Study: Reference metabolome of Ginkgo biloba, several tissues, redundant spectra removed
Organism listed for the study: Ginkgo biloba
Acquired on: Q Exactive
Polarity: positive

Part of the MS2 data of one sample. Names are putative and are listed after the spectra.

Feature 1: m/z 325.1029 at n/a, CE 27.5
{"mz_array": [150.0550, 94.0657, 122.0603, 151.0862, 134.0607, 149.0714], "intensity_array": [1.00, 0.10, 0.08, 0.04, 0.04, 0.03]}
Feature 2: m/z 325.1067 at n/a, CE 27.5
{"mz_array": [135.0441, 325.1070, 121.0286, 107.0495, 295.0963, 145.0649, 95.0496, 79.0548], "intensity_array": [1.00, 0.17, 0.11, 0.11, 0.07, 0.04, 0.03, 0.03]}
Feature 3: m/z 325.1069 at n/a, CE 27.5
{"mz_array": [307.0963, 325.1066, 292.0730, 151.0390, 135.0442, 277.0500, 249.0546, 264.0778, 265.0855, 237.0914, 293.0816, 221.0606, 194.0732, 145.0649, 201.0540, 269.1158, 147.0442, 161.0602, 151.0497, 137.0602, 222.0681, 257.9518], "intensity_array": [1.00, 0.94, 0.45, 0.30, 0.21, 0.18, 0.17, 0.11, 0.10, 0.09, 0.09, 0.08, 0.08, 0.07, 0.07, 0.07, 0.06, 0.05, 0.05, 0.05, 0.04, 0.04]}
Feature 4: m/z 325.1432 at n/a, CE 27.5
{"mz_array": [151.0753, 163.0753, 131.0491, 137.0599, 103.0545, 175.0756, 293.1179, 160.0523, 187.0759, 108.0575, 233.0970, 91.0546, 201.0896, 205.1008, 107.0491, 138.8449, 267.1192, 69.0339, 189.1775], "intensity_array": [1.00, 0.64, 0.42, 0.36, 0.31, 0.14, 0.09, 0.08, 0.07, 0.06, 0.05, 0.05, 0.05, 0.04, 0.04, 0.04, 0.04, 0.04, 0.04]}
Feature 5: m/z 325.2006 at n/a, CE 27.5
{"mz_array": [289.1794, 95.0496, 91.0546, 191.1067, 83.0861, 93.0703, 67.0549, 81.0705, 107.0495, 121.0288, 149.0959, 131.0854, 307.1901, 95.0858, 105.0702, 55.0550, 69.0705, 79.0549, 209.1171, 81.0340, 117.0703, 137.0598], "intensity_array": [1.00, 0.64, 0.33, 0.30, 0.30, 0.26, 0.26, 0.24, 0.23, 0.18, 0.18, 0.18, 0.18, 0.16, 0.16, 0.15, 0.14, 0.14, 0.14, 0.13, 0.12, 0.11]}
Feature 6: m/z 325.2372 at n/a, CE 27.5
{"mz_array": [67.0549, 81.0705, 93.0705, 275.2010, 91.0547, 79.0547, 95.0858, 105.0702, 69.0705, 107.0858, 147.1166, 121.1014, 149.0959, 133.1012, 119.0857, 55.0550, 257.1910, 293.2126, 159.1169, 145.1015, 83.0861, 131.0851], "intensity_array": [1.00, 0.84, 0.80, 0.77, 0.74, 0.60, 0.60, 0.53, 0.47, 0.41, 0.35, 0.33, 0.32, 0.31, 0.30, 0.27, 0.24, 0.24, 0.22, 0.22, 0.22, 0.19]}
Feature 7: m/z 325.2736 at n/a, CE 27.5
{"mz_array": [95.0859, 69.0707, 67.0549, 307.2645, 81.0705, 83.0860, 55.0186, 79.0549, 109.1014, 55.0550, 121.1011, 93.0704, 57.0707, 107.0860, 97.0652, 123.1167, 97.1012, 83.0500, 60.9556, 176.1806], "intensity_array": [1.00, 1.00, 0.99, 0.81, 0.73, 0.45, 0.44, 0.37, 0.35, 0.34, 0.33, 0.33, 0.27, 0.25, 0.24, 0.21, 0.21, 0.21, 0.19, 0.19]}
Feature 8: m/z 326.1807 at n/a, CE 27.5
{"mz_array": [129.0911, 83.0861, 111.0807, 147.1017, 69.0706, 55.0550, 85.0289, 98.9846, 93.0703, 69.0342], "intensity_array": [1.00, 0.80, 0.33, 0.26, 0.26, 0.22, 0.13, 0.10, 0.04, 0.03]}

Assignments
1 (325.1029): Composition C14H17N2O7+; not identified further.
Fragment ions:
  94.0657 C6H8N+
  122.0603 C7H8NO+
  150.0550 C8H8NO2+
  151.0862 C8H11N2O+
2 (325.1067): Composition C19H17O5+; not identified further.
Fragment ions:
  107.0495 C7H7O+
  121.0286 C7H5O2+
  135.0441 C8H7O2+
  295.0963 C18H15O4+ (CH2O lost)
  325.1070 precursor
3 (325.1069): Composition C19H17O5+; not identified further.
Fragment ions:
  135.0442 C8H7O2+
  137.0602 C8H9O2+
  145.0649 C10H9O+
  147.0442 C9H7O2+
  151.0390 C8H7O3+
  161.0602 C10H9O2+
  201.0540 C12H9O3+
  221.0606 C15H9O2+
  237.0914 C16H13O2+ (C3H4O3 lost)
  249.0546 C16H9O3+ (C3H8O2 lost)
  264.0778 C17H12O3+•
  265.0855 C17H13O3+ (C2H4O2 lost)
  277.0500 C17H9O4+ (C2H8O lost)
  292.0730 C18H12O4+•
  293.0816 C18H13O4+ (CH4O lost)
  307.0963 C19H15O4+ (H2O lost)
  325.1066 precursor
4 (325.1432): Composition C20H21O4+; not identified further.
Fragment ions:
  91.0546 C7H7+
  103.0545 C8H7+
  131.0491 C9H7O+
  137.0599 C8H9O2+
  151.0753 C9H11O2+
  163.0753 C10H11O2+
  175.0756 C11H11O2+
  187.0759 C12H11O2+
  233.0970 C17H13O+ (C3H8O3 lost)
  293.1179 C19H17O3+ (CH4O lost)
5 (325.2006): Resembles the [M+H-H2O]+ spectrum of FA 18:2;O3 (m/z 311.2217); the precursor differs by +O -H2. Ion formula C18H29O5+. Likely change: CH2 oxidized to a carbonyl. The link is tentative.
Fragment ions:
  55.0550 C4H7+
  67.0549 C5H7+
  69.0705 C5H9+
  79.0549 C6H7+
  81.0340 C5H5O+
  81.0705 C6H9+
  83.0861 C6H11+
  91.0546 C7H7+
  93.0703 C7H9+
  95.0496 C6H7O+
  95.0858 C7H11+
  105.0702 C8H9+
  107.0495 C7H7O+
  117.0703 C9H9+
  131.0854 C10H11+
  137.0598 C8H9O2+
  149.0959 C10H13O+
  191.1067 C12H15O2+
  209.1171 C12H17O3+
  289.1794 C18H25O3+ (2 H2O lost)
  307.1901 C18H27O4+ (H2O lost)
6 (325.2372): Composition C19H33O4+; not identified further.
Fragment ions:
  55.0550 C4H7+
  67.0549 C5H7+
  69.0705 C5H9+
  79.0547 C6H7+
  81.0705 C6H9+
  83.0861 C6H11+
  91.0547 C7H7+
  93.0705 C7H9+
  95.0858 C7H11+
  105.0702 C8H9+
  107.0858 C8H11+
  119.0857 C9H11+
  121.1014 C9H13+
  131.0851 C10H11+
  133.1012 C10H13+
  145.1015 C11H13+
  147.1166 C11H15+
  149.0959 C10H13O+
  159.1169 C12H15+
  257.1910 C18H25O+ (CH8O3 lost)
  275.2010 C18H27O2+ (CH6O2 lost)
7 (325.2736): Composition C20H37O3+; not identified further.
Fragment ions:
  55.0186 C3H3O+
  55.0550 C4H7+
  57.0707 C4H9+
  67.0549 C5H7+
  69.0707 C5H9+
  79.0549 C6H7+
  81.0705 C6H9+
  83.0500 C5H7O+
  83.0860 C6H11+
  93.0704 C7H9+
  95.0859 C7H11+
  97.0652 C6H9O+
  97.1012 C7H13+
  107.0860 C8H11+
  109.1014 C8H13+
  121.1011 C9H13+
  123.1167 C9H15+
  307.2645 C20H35O2+ (H2O lost)
8 (326.1807): Ion C13H28NO8+, likely [M+NH4]+ of C13H24O8; structure open. Class: Fatty Acyls.
Fragment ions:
  55.0550 C4H7+
  69.0706 C5H9+
  83.0861 C6H11+
  85.0289 C4H5O2+
  111.0807 C7H11O+
  129.0911 C7H13O2+
  147.1017 C7H15O3+
